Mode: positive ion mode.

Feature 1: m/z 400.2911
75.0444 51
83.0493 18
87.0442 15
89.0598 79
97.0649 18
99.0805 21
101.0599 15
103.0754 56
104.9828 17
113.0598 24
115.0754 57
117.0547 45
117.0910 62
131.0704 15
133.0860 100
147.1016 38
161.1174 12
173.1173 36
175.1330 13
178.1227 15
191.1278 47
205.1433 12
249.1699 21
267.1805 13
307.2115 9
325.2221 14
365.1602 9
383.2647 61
C18H42NO8+; most likely C18H38O8 as [M+NH4]+. No structure assigned. Observed at 310 s.
Assigned peaks: 75.0444 C3H7O2+; 83.0493 C5H7O+; 87.0442 C4H7O2+; 89.0598 C4H9O2+; 97.0649 C6H9O+; 99.0805 C6H11O+; 101.0599 C5H9O2+; 103.0754 C5H11O2+; 104.9828 C2HO5+; 113.0598 C6H9O2+; 115.0754 C6H11O2+; 117.0547 C5H9O3+; 117.0910 C6H13O2+; 131.0704 C6H11O3+; 133.0860 C6H13O3+; 147.1016 C7H15O3+; 161.1174 C8H17O3+; 173.1173 C9H17O3+; 175.1330 C9H19O3+; 178.1227 C11H16NO+; 191.1278 C9H19O4+; 205.1433 C10H21O4+; 267.1805 C12H27O6+; 307.2115 C15H31O6+ (loss of C3H11NO2); 325.2221 C15H33O7+ (loss of C3H9NO); 383.2647 C18H39O8+ (loss of NH3)

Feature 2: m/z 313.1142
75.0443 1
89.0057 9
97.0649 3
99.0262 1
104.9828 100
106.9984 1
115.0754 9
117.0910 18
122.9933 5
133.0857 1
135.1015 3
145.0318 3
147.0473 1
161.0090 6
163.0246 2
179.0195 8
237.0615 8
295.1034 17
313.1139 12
C12H25O5S2+; most likely C12H24O5S2 as [M+H]+. No structure assigned. Observed at 311 s.
Assigned peaks: 89.0057 C3H5OS+; 115.0754 C6H11O2+; 117.0910 C6H13O2+; 122.9933 C3H7OS2+; 161.0090 C6H9OS2+; 179.0195 C6H11O2S2+; 237.0615 C9H17O3S2+ (loss of C3H8O2); 295.1034 C12H23O4S2+ (loss of H2O); 313.1139 C12H25O5S2+ precursor

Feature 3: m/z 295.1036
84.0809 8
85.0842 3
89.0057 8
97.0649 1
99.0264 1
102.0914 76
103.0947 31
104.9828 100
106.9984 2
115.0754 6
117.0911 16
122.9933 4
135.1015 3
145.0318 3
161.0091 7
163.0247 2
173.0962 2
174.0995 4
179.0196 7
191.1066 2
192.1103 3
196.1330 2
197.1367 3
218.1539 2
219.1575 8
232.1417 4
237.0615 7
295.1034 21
Composition C12H23O4S2+; not identified further. Another ion of the same compound would help confirm this. Observed at 311 s.
Assigned peaks: 89.0057 C3H5OS+; 104.9828 C3H5S2+; 115.0754 C6H11O2+; 117.0911 C6H13O2+; 161.0091 C6H9OS2+; 179.0196 C6H11O2S2+; 237.0615 C9H17O3S2+ (loss of C3H6O); 295.1034 C12H23O4S2+ precursor

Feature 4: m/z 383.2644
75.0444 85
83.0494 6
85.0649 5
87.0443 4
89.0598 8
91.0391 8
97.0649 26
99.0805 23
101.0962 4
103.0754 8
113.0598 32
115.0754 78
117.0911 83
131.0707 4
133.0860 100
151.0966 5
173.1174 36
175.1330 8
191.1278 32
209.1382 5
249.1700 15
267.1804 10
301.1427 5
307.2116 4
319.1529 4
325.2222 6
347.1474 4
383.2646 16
C18H39O8+; most likely C18H38O8 as [M+H]+. No structure assigned. Likely class: Organooxygen compounds. Observed at 312 s.
Assigned peaks: 75.0444 C3H7O2+; 83.0494 C5H7O+; 85.0649 C5H9O+; 87.0443 C4H7O2+; 89.0598 C4H9O2+; 91.0391 C3H7O3+; 97.0649 C6H9O+; 99.0805 C6H11O+; 101.0962 C6H13O+; 103.0754 C5H11O2+; 113.0598 C6H9O2+; 115.0754 C6H11O2+; 117.0911 C6H13O2+; 133.0860 C6H13O3+; 151.0966 C6H15O4+; 173.1174 C9H17O3+; 175.1330 C9H19O3+; 191.1278 C9H19O4+; 209.1382 C9H21O5+; 249.1700 C12H25O5+; 267.1804 C12H27O6+; 325.2222 C15H33O7+ (loss of C3H6O); 383.2646 C18H39O8+ precursor

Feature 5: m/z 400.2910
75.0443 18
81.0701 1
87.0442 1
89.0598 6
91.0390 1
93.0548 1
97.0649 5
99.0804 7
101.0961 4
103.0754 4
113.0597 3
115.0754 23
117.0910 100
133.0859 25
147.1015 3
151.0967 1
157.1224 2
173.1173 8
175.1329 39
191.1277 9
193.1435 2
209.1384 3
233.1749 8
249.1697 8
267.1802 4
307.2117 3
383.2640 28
C18H42NO8+; most likely C18H38O8 as [M+NH4]+. No structure assigned. Observed at 316 s.
Structure candidates for C18H38O8 [M+NH4]+, most likely first: CC(CO)OCC(C)OCC(C)OCC(C)OCC(C)OCC(O)CO (in silico): 7%; CC(O)COC(C)COC(C)COC(C)COC(C)COCC(O)CO (in silico): 4%; other: 89%
Assigned peaks: 75.0443 C3H7O2+; 89.0598 C4H9O2+; 97.0649 C6H9O+; 99.0804 C6H11O+; 101.0961 C6H13O+; 115.0754 C6H11O2+; 117.0910 C6H13O2+; 133.0859 C6H13O3+; 173.1173 C9H17O3+; 175.1329 C9H19O3+; 191.1277 C9H19O4+; 267.1802 C12H27O6+; 383.2640 C18H39O8+ (loss of NH3)

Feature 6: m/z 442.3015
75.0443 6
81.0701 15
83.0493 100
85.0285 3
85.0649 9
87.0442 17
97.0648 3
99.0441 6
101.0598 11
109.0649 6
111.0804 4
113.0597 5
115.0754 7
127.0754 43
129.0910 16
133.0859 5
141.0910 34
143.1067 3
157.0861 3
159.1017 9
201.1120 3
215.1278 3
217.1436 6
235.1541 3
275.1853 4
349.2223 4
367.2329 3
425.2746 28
C20H44NO9+; most likely C20H40O9 as [M+NH4]+. No structure assigned. Observed at 319 s.
Assigned peaks: 75.0443 C3H7O2+; 81.0701 C6H9+; 83.0493 C5H7O+; 85.0649 C5H9O+; 87.0442 C4H7O2+; 99.0441 C5H7O2+; 101.0598 C5H9O2+; 109.0649 C7H9O+; 113.0597 C6H9O2+; 115.0754 C6H11O2+; 127.0754 C7H11O2+; 129.0910 C7H13O2+; 133.0859 C6H13O3+; 141.0910 C8H13O2+; 159.1017 C8H15O3+; 217.1436 C11H21O4+; 425.2746 C20H41O9+ (loss of NH3)

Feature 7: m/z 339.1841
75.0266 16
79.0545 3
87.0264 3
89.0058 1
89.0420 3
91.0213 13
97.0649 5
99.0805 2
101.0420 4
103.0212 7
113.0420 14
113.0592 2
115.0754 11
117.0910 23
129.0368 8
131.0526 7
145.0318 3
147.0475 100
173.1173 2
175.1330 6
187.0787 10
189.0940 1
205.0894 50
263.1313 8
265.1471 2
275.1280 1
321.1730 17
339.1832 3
Best ion formula, uncertain: C15H31O6S+. Another ion of the same compound would help confirm this. Observed at 320 s.
Assigned peaks: 75.0266 C3H7S+; 91.0213 C3H7OS+; 97.0649 C6H9O+; 101.0420 C5H9S+; 103.0212 C4H7OS+; 113.0420 C6H9S+; 115.0754 C6H11O2+; 117.0910 C6H13O2+; 129.0368 C6H9OS+; 131.0526 C6H11OS+; 147.0475 C6H11O2S+; 175.1330 C9H19O3+; 205.0894 C9H17O3S+; 263.1313 C12H23O4S+ (loss of C3H8O2); 321.1730 C15H29O5S+ (loss of H2O); 339.1832 C15H31O6S+ precursor

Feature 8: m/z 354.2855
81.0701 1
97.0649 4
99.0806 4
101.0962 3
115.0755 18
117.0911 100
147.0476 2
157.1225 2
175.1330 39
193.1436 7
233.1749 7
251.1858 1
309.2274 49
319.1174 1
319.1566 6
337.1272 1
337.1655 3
C17H40NO6+; most likely C17H36O6 as [M+NH4]+. No structure assigned. Likely class: Organooxygen compounds. Observed at 323 s.
Structure candidates for C17H36O6 [M+NH4]+, most likely first: CCOCC(C)OCC(C)OCC(C)OCC(C)OCC(C)O: 43%; CCOC(C)COC(C)COC(C)COC(C)COC(C)CO: 11%; CCOCCCOCCCOCCCOCCCOCCCO (in silico): 3%; other: 43%
Assigned peaks: 99.0806 C6H11O+; 115.0755 C6H11O2+; 117.0911 C6H13O2+; 175.1330 C9H19O3+; 193.1436 C9H21O4+; 309.2274 C15H33O6+ (loss of C2H7N)

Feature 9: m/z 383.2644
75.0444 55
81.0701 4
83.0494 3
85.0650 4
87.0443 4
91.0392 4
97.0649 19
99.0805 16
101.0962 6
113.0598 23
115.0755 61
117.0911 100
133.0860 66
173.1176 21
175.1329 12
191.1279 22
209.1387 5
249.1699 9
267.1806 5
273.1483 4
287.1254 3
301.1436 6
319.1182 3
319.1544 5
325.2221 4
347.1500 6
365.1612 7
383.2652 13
C18H39O8+; most likely C18H38O8 as [M+H]+. No structure assigned. Likely class: Organooxygen compounds. Observed at 324 s.
Assigned peaks: 75.0444 C3H7O2+; 85.0650 C5H9O+; 91.0392 C3H7O3+; 97.0649 C6H9O+; 99.0805 C6H11O+; 101.0962 C6H13O+; 113.0598 C6H9O2+; 115.0755 C6H11O2+; 117.0911 C6H13O2+; 133.0860 C6H13O3+; 173.1176 C9H17O3+; 175.1329 C9H19O3+; 191.1279 C9H19O4+; 209.1387 C9H21O5+; 249.1699 C12H25O5+; 267.1806 C12H27O6+; 325.2221 C15H33O7+ (loss of C3H6O); 383.2652 C18H39O8+ precursor

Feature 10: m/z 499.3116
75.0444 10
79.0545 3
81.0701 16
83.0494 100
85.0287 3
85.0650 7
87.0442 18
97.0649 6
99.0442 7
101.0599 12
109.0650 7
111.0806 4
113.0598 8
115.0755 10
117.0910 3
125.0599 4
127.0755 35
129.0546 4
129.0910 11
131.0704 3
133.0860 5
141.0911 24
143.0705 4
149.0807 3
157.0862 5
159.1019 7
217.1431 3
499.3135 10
Level 4: C23H46O11 | [M+H]+. Observed at 328 s.
Assigned peaks: 75.0444 C3H7O2+; 81.0701 C6H9+; 83.0494 C5H7O+; 85.0650 C5H9O+; 87.0442 C4H7O2+; 97.0649 C6H9O+; 99.0442 C5H7O2+; 101.0599 C5H9O2+; 109.0650 C7H9O+; 111.0806 C7H11O+; 113.0598 C6H9O2+; 115.0755 C6H11O2+; 127.0755 C7H11O2+; 129.0546 C6H9O3+; 129.0910 C7H13O2+; 133.0860 C6H13O3+; 141.0911 C8H13O2+; 143.0705 C7H11O3+; 157.0862 C8H13O3+; 159.1019 C8H15O3+; 499.3135 C23H47O11+ precursor

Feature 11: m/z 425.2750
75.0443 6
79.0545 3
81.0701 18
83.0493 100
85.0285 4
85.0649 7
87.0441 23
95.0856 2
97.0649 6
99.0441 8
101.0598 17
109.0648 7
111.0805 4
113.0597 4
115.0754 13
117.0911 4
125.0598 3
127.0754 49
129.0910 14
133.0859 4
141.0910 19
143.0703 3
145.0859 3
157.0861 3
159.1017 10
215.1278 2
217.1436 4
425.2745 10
Best ion formula, uncertain: C20H41O9+. Observed at 329 s.
Assigned peaks: 75.0443 C3H7O2+; 81.0701 C6H9+; 83.0493 C5H7O+; 85.0649 C5H9O+; 87.0441 C4H7O2+; 97.0649 C6H9O+; 99.0441 C5H7O2+; 101.0598 C5H9O2+; 109.0648 C7H9O+; 111.0805 C7H11O+; 113.0597 C6H9O2+; 115.0754 C6H11O2+; 127.0754 C7H11O2+; 129.0910 C7H13O2+; 141.0910 C8H13O2+; 159.1017 C8H15O3+; 425.2745 C20H41O9+ precursor

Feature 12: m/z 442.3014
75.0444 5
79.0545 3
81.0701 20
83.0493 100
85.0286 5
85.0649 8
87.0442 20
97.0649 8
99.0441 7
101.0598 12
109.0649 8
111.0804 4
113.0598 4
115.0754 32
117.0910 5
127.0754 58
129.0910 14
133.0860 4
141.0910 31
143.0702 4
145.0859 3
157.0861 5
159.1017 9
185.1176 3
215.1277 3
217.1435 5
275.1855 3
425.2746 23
C20H44NO9+; most likely C20H40O9 as [M+NH4]+. No structure assigned. Observed at 332 s.
Assigned peaks: 75.0444 C3H7O2+; 81.0701 C6H9+; 83.0493 C5H7O+; 85.0286 C4H5O2+; 85.0649 C5H9O+; 87.0442 C4H7O2+; 97.0649 C6H9O+; 99.0441 C5H7O2+; 101.0598 C5H9O2+; 109.0649 C7H9O+; 111.0804 C7H11O+; 115.0754 C6H11O2+; 117.0910 C6H13O2+; 127.0754 C7H11O2+; 129.0910 C7H13O2+; 133.0860 C6H13O3+; 141.0910 C8H13O2+; 157.0861 C8H13O3+; 159.1017 C8H15O3+; 217.1435 C11H21O4+; 425.2746 C20H41O9+ (loss of NH3)

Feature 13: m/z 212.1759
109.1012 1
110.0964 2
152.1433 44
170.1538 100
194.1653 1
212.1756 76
C11H22N3O+; most likely C11H21N3O as [M+H]+. No structure assigned. Observed at 334 s.
Assigned peaks: 152.1433 C10H18N+ (loss of CH4N2O); 170.1538 C10H20NO+ (loss of CH2N2); 212.1756 C11H22N3O+ precursor

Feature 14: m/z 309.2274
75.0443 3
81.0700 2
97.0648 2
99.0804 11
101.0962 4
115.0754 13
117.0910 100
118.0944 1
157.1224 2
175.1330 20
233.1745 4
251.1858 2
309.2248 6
Composition C15H33O6+; not identified further. Observed at 334 s.
Assigned peaks: 99.0804 C6H11O+; 101.0962 C6H13O+; 115.0754 C6H11O2+; 117.0910 C6H13O2+; 175.1330 C9H19O3+; 309.2248 C15H33O6+ precursor

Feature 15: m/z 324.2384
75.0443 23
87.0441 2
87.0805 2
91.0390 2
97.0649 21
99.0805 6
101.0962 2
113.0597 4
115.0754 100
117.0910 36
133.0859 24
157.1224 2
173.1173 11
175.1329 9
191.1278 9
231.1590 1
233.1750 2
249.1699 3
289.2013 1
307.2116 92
C15H34NO6+; most likely C15H30O6 as [M+NH4]+. No structure assigned. Observed at 335 s.
Assigned peaks: 75.0443 C3H7O2+; 97.0649 C6H9O+; 99.0805 C6H11O+; 113.0597 C6H9O2+; 115.0754 C6H11O2+; 117.0910 C6H13O2+; 133.0859 C6H13O3+; 173.1173 C9H17O3+; 175.1329 C9H19O3+; 191.1278 C9H19O4+; 307.2116 C15H31O6+ (loss of NH3)

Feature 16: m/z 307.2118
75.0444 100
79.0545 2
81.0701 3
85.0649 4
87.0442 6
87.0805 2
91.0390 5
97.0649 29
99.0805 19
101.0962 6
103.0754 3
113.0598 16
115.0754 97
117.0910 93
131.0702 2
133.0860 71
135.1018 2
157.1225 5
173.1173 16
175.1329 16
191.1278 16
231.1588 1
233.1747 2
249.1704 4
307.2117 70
Composition C15H31O6+; not identified further. Observed at 336 s.
Assigned peaks: 75.0444 C3H7O2+; 87.0442 C4H7O2+; 91.0390 C3H7O3+; 97.0649 C6H9O+; 99.0805 C6H11O+; 101.0962 C6H13O+; 113.0598 C6H9O2+; 115.0754 C6H11O2+; 117.0910 C6H13O2+; 133.0860 C6H13O3+; 157.1225 C9H17O2+; 173.1173 C9H17O3+; 175.1329 C9H19O3+; 191.1278 C9H19O4+; 249.1704 C12H25O5+ (loss of C3H6O); 307.2117 C15H31O6+ precursor

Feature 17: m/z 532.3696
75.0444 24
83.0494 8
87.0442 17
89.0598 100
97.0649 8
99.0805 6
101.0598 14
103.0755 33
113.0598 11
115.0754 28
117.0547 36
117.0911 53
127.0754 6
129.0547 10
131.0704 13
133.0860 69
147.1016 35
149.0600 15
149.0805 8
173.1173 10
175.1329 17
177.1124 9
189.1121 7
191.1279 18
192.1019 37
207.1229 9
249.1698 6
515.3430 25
Composition C24H54NO11+; not identified further. Observed at 338 s.
Assigned peaks: 75.0444 C3H7O2+; 83.0494 C5H7O+; 87.0442 C4H7O2+; 89.0598 C4H9O2+; 97.0649 C6H9O+; 99.0805 C6H11O+; 101.0598 C5H9O2+; 103.0755 C5H11O2+; 113.0598 C6H9O2+; 115.0754 C6H11O2+; 117.0547 C5H9O3+; 117.0911 C6H13O2+; 127.0754 C7H11O2+; 129.0547 C6H9O3+; 131.0704 C6H11O3+; 133.0860 C6H13O3+; 147.1016 C7H15O3+; 149.0600 C9H9O2+; 149.0805 C6H13O4+; 173.1173 C9H17O3+; 175.1329 C9H19O3+; 177.1124 C8H17O4+; 189.1121 C9H17O4+; 191.1279 C9H19O4+; 192.1019 C11H14NO2+; 207.1229 C9H19O5+; 249.1698 C12H25O5+; 515.3430 C24H51O11+ (loss of NH3)

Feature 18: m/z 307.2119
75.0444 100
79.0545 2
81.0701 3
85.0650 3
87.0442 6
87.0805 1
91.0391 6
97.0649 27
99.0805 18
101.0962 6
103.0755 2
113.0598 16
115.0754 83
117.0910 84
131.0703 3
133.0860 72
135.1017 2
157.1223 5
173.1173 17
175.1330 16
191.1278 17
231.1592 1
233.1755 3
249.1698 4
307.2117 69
Composition C15H31O6+; not identified further. Observed at 342 s.
Assigned peaks: 75.0444 C3H7O2+; 87.0442 C4H7O2+; 91.0391 C3H7O3+; 97.0649 C6H9O+; 99.0805 C6H11O+; 101.0962 C6H13O+; 113.0598 C6H9O2+; 115.0754 C6H11O2+; 117.0910 C6H13O2+; 133.0860 C6H13O3+; 157.1223 C9H17O2+; 173.1173 C9H17O3+; 175.1330 C9H19O3+; 191.1278 C9H19O4+; 249.1698 C12H25O5+ (loss of C3H6O); 307.2117 C15H31O6+ precursor

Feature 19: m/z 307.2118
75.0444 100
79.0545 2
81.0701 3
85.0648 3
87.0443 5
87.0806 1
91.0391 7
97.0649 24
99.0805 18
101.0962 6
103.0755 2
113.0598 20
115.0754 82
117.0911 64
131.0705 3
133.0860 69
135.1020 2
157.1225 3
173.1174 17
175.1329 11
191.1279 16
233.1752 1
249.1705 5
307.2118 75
Composition C15H31O6+; not identified further. Observed at 347 s.
Assigned peaks: 75.0444 C3H7O2+; 87.0443 C4H7O2+; 91.0391 C3H7O3+; 97.0649 C6H9O+; 99.0805 C6H11O+; 101.0962 C6H13O+; 113.0598 C6H9O2+; 115.0754 C6H11O2+; 117.0911 C6H13O2+; 133.0860 C6H13O3+; 173.1174 C9H17O3+; 175.1329 C9H19O3+; 191.1279 C9H19O4+; 249.1705 C12H25O5+ (loss of C3H6O); 307.2118 C15H31O6+ precursor

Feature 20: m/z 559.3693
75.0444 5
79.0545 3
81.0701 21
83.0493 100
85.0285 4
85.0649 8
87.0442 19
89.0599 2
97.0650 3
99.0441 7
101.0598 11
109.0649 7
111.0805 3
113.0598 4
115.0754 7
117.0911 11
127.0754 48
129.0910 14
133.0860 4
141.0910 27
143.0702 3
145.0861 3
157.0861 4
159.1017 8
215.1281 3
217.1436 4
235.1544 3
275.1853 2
Composition C26H55O12+; not identified further. Another ion of the same compound would help confirm this. Observed at 347 s.
Assigned peaks: 75.0444 C3H7O2+; 81.0701 C6H9+; 83.0493 C5H7O+; 85.0649 C5H9O+; 87.0442 C4H7O2+; 99.0441 C5H7O2+; 101.0598 C5H9O2+; 109.0649 C7H9O+; 115.0754 C6H11O2+; 117.0911 C6H13O2+; 127.0754 C7H11O2+; 129.0910 C7H13O2+; 141.0910 C8H13O2+; 157.0861 C8H13O3+; 159.1017 C8H15O3+; 217.1436 C11H21O4+

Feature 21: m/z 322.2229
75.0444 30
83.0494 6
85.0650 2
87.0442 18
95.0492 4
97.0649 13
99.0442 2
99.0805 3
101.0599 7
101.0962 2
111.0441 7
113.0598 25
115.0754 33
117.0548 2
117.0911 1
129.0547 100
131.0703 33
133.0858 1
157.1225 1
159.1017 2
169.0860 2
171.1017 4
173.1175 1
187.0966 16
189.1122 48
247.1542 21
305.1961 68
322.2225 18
C15H32NO6+; most likely C15H28O6 as [M+NH4]+. No structure assigned. Observed at 347 s.
Assigned peaks: 75.0444 C3H7O2+; 83.0494 C5H7O+; 87.0442 C4H7O2+; 97.0649 C6H9O+; 101.0599 C5H9O2+; 111.0441 C6H7O2+; 113.0598 C6H9O2+; 115.0754 C6H11O2+; 129.0547 C6H9O3+; 131.0703 C6H11O3+; 171.1017 C9H15O3+; 189.1122 C9H17O4+; 247.1542 C12H23O5+ (loss of C3H9NO); 305.1961 C15H29O6+ (loss of NH3); 322.2225 C15H32NO6+ precursor

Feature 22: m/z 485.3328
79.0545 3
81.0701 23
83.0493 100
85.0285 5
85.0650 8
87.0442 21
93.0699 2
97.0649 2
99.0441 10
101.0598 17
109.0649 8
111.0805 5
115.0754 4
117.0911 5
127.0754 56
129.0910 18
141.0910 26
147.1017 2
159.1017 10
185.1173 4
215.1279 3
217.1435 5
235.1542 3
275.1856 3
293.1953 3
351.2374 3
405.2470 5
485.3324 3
C23H49O10+; most likely C23H48O10 as [M+H]+. No structure assigned. Likely class: Organooxygen compounds. Observed at 351 s.
Assigned peaks: 81.0701 C6H9+; 83.0493 C5H7O+; 85.0285 C4H5O2+; 85.0650 C5H9O+; 87.0442 C4H7O2+; 99.0441 C5H7O2+; 101.0598 C5H9O2+; 109.0649 C7H9O+; 111.0805 C7H11O+; 115.0754 C6H11O2+; 117.0911 C6H13O2+; 127.0754 C7H11O2+; 129.0910 C7H13O2+; 141.0910 C8H13O2+; 159.1017 C8H15O3+; 217.1435 C11H21O4+; 405.2470 C20H37O8+ (loss of C3H12O2); 485.3324 C23H49O10+ precursor

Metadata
Source given for the study: environmental samples
Mass spectrometer: Q Exactive
Preparation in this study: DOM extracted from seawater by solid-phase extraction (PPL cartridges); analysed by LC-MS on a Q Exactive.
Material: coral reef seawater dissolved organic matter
Setting: coral reef
Extract: solid-phase extraction (PPL)
Method: Q Exactive LC-MS
Dataset: DOM - Curacao Coral Reef
MassIVE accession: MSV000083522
